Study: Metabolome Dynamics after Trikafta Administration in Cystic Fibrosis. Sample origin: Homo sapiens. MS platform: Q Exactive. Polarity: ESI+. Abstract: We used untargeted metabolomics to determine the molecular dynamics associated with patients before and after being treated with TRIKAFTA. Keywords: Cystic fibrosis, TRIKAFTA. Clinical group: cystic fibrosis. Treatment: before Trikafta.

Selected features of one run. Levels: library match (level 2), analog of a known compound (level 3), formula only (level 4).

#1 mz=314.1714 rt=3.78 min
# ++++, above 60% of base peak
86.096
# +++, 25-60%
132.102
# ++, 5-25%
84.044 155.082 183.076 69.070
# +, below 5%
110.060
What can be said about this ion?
Ion C14H24N3O5+, likely [M+H]+ of C14H23N3O5; structure open.
Ranked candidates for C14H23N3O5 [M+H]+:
CCC(C)C(NC(=O)C(C)NC(=O)C1CCC(=O)N1)C(=O)O (in silico) (0.08)
CC(C)CC(NC(=O)C(C)NC(=O)C1CCC(=O)N1)C(=O)O (in silico) (0.03)
something else (0.89)
Peaks:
m/z 69.070 C5H9+
m/z 84.044 C4H6NO+
m/z 86.096 C5H12N+
m/z 132.102 C6H14NO2+
m/z 155.082 C7H11N2O2+
m/z 183.076 C8H11N2O3+

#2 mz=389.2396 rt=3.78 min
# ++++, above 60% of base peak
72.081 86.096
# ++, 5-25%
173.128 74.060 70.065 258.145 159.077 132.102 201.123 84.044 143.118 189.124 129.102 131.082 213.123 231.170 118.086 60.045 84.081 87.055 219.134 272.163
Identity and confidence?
Ion C17H33N4O6+, likely [M+H]+ of C17H32N4O6; structure open.
Peaks:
m/z 60.045 C2H6NO+
m/z 70.065 C4H8N+
m/z 72.081 C4H10N+
m/z 74.060 C3H8NO+
m/z 84.044 C4H6NO+
m/z 84.081 C5H10N+
m/z 86.096 C5H12N+
m/z 87.055 C3H7N2O+
m/z 118.086 C5H12NO2+
m/z 129.102 C6H13N2O+
m/z 131.082 C5H11N2O2+
m/z 132.102 C6H14NO2+
m/z 143.118 C7H15N2O+
m/z 159.077 C6H11N2O3+
m/z 173.128 C8H17N2O2+
m/z 189.124 C8H17N2O3+
m/z 201.123 C9H17N2O3+
m/z 213.123 C10H17N2O3+
m/z 219.134 C9H19N2O4+
m/z 231.170 C11H23N2O3+
m/z 258.145 C11H20N3O4+

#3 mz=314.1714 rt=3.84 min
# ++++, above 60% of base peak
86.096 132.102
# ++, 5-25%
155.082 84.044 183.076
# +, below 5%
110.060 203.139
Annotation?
Ion C14H24N3O5+, likely [M+H]+ of C14H23N3O5; structure open.
Ranked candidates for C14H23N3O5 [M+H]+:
CCC(C)C(NC(=O)C(C)NC(=O)C1CCC(=O)N1)C(=O)O (in silico) (0.08)
CC(C)CC(NC(=O)C(C)NC(=O)C1CCC(=O)N1)C(=O)O (in silico) (0.03)
something else (0.89)
Peaks:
m/z 84.044 C4H6NO+
m/z 86.096 C5H12N+
m/z 110.060 C6H8NO+
m/z 132.102 C6H14NO2+
m/z 155.082 C7H11N2O2+
m/z 183.076 C8H11N2O3+

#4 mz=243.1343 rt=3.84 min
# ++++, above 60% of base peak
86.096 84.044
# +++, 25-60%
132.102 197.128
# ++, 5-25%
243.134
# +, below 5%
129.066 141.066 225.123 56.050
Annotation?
Ion formula C11H19N2O4+; adduct and structure open. Class: Carboxylic acids and derivatives.
Peaks:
m/z 84.044 C4H6NO+
m/z 86.096 C5H12N+
m/z 132.102 C6H14NO2+
m/z 197.128 C10H17N2O2+
m/z 243.134 C11H19N2O4+ (precursor)

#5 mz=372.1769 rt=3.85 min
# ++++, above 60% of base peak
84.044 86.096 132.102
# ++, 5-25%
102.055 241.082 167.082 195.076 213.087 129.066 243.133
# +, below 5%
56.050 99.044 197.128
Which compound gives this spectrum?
Ion formula C16H26N3O7+; adduct and structure open. Class: Carboxylic acids and derivatives.
Ranked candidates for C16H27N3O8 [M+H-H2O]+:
Glu-Glu-Leu, CC(C)CC(NC(=O)C(CCC(=O)O)NC(=O)C(N)CCC(=O)O)C(=O)O (0.10)
Glu-Glu-Ile, CCC(C)C(NC(=O)C(CCC(=O)O)NC(=O)C(N)CCC(=O)O)C(=O)O (0.04)
something else (0.86)
Peaks:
m/z 56.050 C3H6N+
m/z 84.044 C4H6NO+
m/z 86.096 C5H12N+
m/z 102.055 C4H8NO2+
m/z 129.066 C5H9N2O2+
m/z 132.102 C6H14NO2+
m/z 167.082 C8H11N2O2+
m/z 195.076 C9H11N2O3+
m/z 213.087 C9H13N2O4+
m/z 241.082 C10H13N2O5+
m/z 243.133 C11H19N2O4+

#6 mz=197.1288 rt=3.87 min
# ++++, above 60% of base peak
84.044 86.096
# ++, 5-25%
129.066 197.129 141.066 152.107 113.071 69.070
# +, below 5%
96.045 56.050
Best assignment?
Ion formula C10H17N2O2+; adduct and structure open. Class: Carboxylic acids and derivatives.
Peaks:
m/z 69.070 C5H9+
m/z 84.044 C4H6NO+
m/z 86.096 C5H12N+
m/z 113.071 C5H9N2O+
m/z 129.066 C5H9N2O2+
m/z 141.066 C6H9N2O2+
m/z 152.107 C9H14NO+
m/z 197.129 C10H17N2O2+ (precursor)

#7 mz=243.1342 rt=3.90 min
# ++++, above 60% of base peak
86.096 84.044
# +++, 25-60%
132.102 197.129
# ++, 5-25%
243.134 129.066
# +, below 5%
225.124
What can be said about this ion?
Level 3: related to the [M+H]+ ion of Pyroglutamylvaline, CC(C)C(NC(=O)C1CCC(=O)N1)C(=O)O, with +CH2 (+14.0157 Da). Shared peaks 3, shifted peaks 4. Ion C11H19N2O4+, neutral C11H18N2O4. Reads as one more CH2 (methylated form or homolog). Treat the relationship as a lead only.
Peaks:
m/z 84.044 C4H6NO+
m/z 86.096 C5H12N+
m/z 129.066 C5H9N2O2+
m/z 132.102 C6H14NO2+
m/z 197.129 C10H17N2O2+
m/z 225.124 C11H17N2O3+
m/z 243.134 C11H19N2O4+ (precursor)

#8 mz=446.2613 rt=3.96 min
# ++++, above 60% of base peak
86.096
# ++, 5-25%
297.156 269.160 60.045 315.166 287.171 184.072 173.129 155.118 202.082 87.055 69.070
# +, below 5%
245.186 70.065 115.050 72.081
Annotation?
Ion C19H36N5O7+, likely [M+H]+ of C19H35N5O7; structure open. Class: Polypeptides.
Peaks:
m/z 60.045 C2H6NO+
m/z 69.070 C5H9+
m/z 70.065 C4H8N+
m/z 72.081 C4H10N+
m/z 86.096 C5H12N+
m/z 87.055 C3H7N2O+
m/z 115.050 C4H7N2O2+
m/z 155.118 C8H15N2O+
m/z 173.129 C8H17N2O2+
m/z 184.072 C7H10N3O3+
m/z 202.082 C7H12N3O4+
m/z 245.186 C12H25N2O3+
m/z 287.171 C12H23N4O4+
m/z 297.156 C13H21N4O4+
m/z 315.166 C13H23N4O5+

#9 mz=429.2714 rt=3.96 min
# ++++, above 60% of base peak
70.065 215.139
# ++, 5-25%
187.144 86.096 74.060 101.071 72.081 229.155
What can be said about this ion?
Ion formula C20H37N4O6+; adduct and structure open.
Peaks:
m/z 70.065 C4H8N+
m/z 72.081 C4H10N+
m/z 74.060 C3H8NO+
m/z 86.096 C5H12N+
m/z 101.071 C4H9N2O+
m/z 187.144 C9H19N2O2+
m/z 215.139 C10H19N2O3+
m/z 229.155 C11H21N2O3+

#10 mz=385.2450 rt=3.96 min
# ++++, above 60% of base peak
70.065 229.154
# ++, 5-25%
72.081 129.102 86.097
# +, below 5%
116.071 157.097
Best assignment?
Ion C18H33N4O5+, likely [M+H]+ of C18H32N4O5; structure open. Class: Polypeptides.
Ranked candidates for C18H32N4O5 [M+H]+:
CC(C)CC(NC(=O)C1CCCN1C(=O)CNC(=O)C(N)C(C)C)C(=O)O (in silico) (0.04)
CCC(C)C(NC(=O)C1CCCN1C(=O)CNC(=O)C(N)C(C)C)C(=O)O (in silico) (0.04)
CCC(C)C(NC(=O)C1CCCN1C(=O)C(NC(=O)CN)C(C)C)C(=O)O (in silico) (0.03)
something else (0.89)
Peaks:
m/z 70.065 C4H8N+
m/z 72.081 C4H10N+
m/z 86.097 C5H12N+
m/z 116.071 C5H10NO2+
m/z 129.102 C6H13N2O+
m/z 157.097 C7H13N2O2+
m/z 229.154 C11H21N2O3+

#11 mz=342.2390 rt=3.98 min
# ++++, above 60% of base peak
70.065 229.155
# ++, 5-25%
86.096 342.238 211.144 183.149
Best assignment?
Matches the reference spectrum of diprotin A. Formula C17H31N3O4, ion [M+H]+, structure CCC(C)C(N)C(=O)N1CCCC1C(=O)NC(C(=O)O)C(C)CC. No standard was run, so an isomer is possible. Class: Organic acids and derivatives > Carboxylic acids and derivatives.
Peaks:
m/z 70.065 C4H8N+
m/z 86.096 C5H12N+
m/z 183.149 C10H19N2O+
m/z 211.144 C11H19N2O2+
m/z 229.155 C11H21N2O3+
m/z 342.238 C17H32N3O4+ (precursor)

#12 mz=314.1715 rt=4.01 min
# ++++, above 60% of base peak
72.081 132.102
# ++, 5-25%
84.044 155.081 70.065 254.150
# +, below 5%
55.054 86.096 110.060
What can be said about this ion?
Ion formula C14H24N3O5+; adduct and structure open.
Peaks:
m/z 55.054 C4H7+
m/z 70.065 C4H8N+
m/z 72.081 C4H10N+
m/z 84.044 C4H6NO+
m/z 86.096 C5H12N+
m/z 110.060 C6H8NO+
m/z 132.102 C6H14NO2+
m/z 155.081 C7H11N2O2+
m/z 254.150 C12H20N3O3+

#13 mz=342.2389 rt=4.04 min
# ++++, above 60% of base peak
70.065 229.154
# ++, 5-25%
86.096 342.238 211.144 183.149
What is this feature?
C17H31N3O4, seen as [M+H]+. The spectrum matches diprotin A, CCC(C)C(N)C(=O)N1CCCC1C(=O)NC(C(=O)O)C(C)CC (MSI level 2). Isomers are not excluded. Compound class: Organic acids and derivatives > Carboxylic acids and derivatives.
Peaks:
m/z 70.065 C4H8N+
m/z 86.096 C5H12N+
m/z 183.149 C10H19N2O+
m/z 211.144 C11H19N2O2+
m/z 229.154 C11H21N2O3+
m/z 342.238 C17H32N3O4+ (precursor)

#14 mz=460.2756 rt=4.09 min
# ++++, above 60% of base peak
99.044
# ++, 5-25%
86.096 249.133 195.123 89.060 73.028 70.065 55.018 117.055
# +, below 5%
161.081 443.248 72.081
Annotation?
Ion C19H42NO11+, likely [M+NH4]+ of C19H38O11; structure open.
Ranked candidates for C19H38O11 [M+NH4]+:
O=C(O)CCOCCOCCOCCOCCOCCOCCOCCOCCO (0.20)
O=C(CCOCCOCCOCCOCCO)OCCOCCOCCOCCO (in silico) (0.15)
something else (0.65)
Peaks:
m/z 55.018 C3H3O+
m/z 73.028 C3H5O2+
m/z 89.060 C4H9O2+
m/z 99.044 C5H7O2+
m/z 117.055 C5H9O3+
m/z 161.081 C7H13O4+
m/z 195.123 C8H19O5+
m/z 249.133 C11H21O6+

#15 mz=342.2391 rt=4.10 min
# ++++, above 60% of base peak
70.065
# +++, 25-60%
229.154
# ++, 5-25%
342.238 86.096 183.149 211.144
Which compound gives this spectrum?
Level 2: diprotin A | C17H31N3O4 | [M+H]+ | CCC(C)C(N)C(=O)N1CCCC1C(=O)NC(C(=O)O)C(C)CC Stereochemistry is not determined. (Organic acids and derivatives > Carboxylic acids and derivatives).
Peaks:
m/z 70.065 C4H8N+
m/z 86.096 C5H12N+
m/z 183.149 C10H19N2O+
m/z 211.144 C11H19N2O2+
m/z 229.154 C11H21N2O3+
m/z 342.238 C17H32N3O4+ (precursor)

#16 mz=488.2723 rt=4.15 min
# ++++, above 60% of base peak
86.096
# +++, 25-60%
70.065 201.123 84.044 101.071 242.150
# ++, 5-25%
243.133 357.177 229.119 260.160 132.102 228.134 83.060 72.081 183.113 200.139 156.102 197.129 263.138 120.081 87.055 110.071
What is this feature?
Ion C21H38N5O8+, likely [M+H]+ of C21H37N5O8; structure open.
Peaks:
m/z 70.065 C4H8N+
m/z 72.081 C4H10N+
m/z 83.060 C4H7N2+
m/z 84.044 C4H6NO+
m/z 86.096 C5H12N+
m/z 87.055 C3H7N2O+
m/z 101.071 C4H9N2O+
m/z 110.071 C5H8N3+
m/z 120.081 C8H10N+
m/z 132.102 C6H14NO2+
m/z 156.102 C8H14NO2+
m/z 183.113 C9H15N2O2+
m/z 197.129 C10H17N2O2+
m/z 200.139 C9H18N3O2+
m/z 201.123 C9H17N2O3+
m/z 228.134 C10H18N3O3+
m/z 229.119 C10H17N2O4+
m/z 242.150 C11H20N3O3+
m/z 260.160 C11H22N3O4+
m/z 263.138 C14H19N2O3+
m/z 357.177 C15H25N4O6+

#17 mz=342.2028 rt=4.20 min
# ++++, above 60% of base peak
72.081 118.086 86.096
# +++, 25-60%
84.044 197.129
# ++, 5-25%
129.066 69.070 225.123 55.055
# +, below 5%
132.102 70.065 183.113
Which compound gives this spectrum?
Ion formula C16H28N3O5+; adduct and structure open. Class: Polypeptides.
Ranked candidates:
Glu-Ile-Val, CCC(C)C(NC(=O)C(N)CCC(=O)O)C(=O)NC(C(=O)O)C(C)C as [M+H-H2O]+ (0.11)
CCC(C)C(NC(=O)C1CCC(=O)N1)C(=O)NC(C(=O)O)C(C)C as [M+H]+ (in silico) (0.09)
something else (0.80)
Peaks:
m/z 55.055 C4H7+
m/z 69.070 C5H9+
m/z 70.065 C4H8N+
m/z 72.081 C4H10N+
m/z 84.044 C4H6NO+
m/z 86.096 C5H12N+
m/z 118.086 C5H12NO2+
m/z 129.066 C5H9N2O2+
m/z 132.102 C6H14NO2+
m/z 197.129 C10H17N2O2+
m/z 225.123 C11H17N2O3+

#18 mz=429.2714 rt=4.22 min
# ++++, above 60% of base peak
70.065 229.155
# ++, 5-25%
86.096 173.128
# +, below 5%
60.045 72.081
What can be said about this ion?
Ion C20H37N4O6+, likely [M+H]+ of C20H36N4O6; structure open.
Ranked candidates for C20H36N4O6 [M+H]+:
CCC(C)C(NC(=O)C1CCCN1C(=O)C(NC(=O)C(N)C(C)O)C(C)C)C(=O)O (in silico) (0.09)
CC(C)CC(NC(=O)C1CCCN1C(=O)C(NC(=O)C(N)C(C)O)C(C)C)C(=O)O (in silico) (0.03)
something else (0.88)
Peaks:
m/z 60.045 C2H6NO+
m/z 70.065 C4H8N+
m/z 86.096 C5H12N+
m/z 173.128 C8H17N2O2+
m/z 229.155 C11H21N2O3+

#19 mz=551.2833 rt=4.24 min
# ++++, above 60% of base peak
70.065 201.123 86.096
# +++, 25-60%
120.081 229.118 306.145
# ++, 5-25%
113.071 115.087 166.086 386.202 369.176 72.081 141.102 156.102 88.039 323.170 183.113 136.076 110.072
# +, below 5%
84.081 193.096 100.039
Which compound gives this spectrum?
Ion C25H39N6O8+, likely [M+H]+ of C25H38N6O8; structure open. Class: Polypeptides.
Peaks:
m/z 70.065 C4H8N+
m/z 72.081 C4H10N+
m/z 84.081 C5H10N+
m/z 86.096 C5H12N+
m/z 88.039 C3H6NO2+
m/z 110.072 C5H8N3+
m/z 113.071 C5H9N2O+
m/z 115.087 C5H11N2O+
m/z 120.081 C8H10N+
m/z 136.076 C8H10NO+
m/z 141.102 C7H13N2O+
m/z 156.102 C8H14NO2+
m/z 166.086 C9H12NO2+
m/z 183.113 C9H15N2O2+
m/z 201.123 C9H17N2O3+
m/z 229.118 C10H17N2O4+
m/z 306.145 C15H20N3O4+
m/z 369.176 C16H25N4O6+

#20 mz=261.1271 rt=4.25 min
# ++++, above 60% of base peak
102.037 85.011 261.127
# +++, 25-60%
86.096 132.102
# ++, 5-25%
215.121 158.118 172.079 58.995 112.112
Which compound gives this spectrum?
Ion C11H21N2O3S+, likely [M+H]+ of C11H20N2O3S; structure open. Class: Carboxylic acids and derivatives.
Peaks:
m/z 58.995 C2H3S+
m/z 85.011 C4H5S+
m/z 86.096 C5H12N+
m/z 102.037 C4H8NS+
m/z 112.112 C7H14N+
m/z 132.102 C6H14NO2+
m/z 158.118 C8H16NO2+
m/z 172.079 C8H14NOS+
m/z 215.121 C10H19N2OS+
m/z 261.127 C11H21N2O3S+ (precursor)
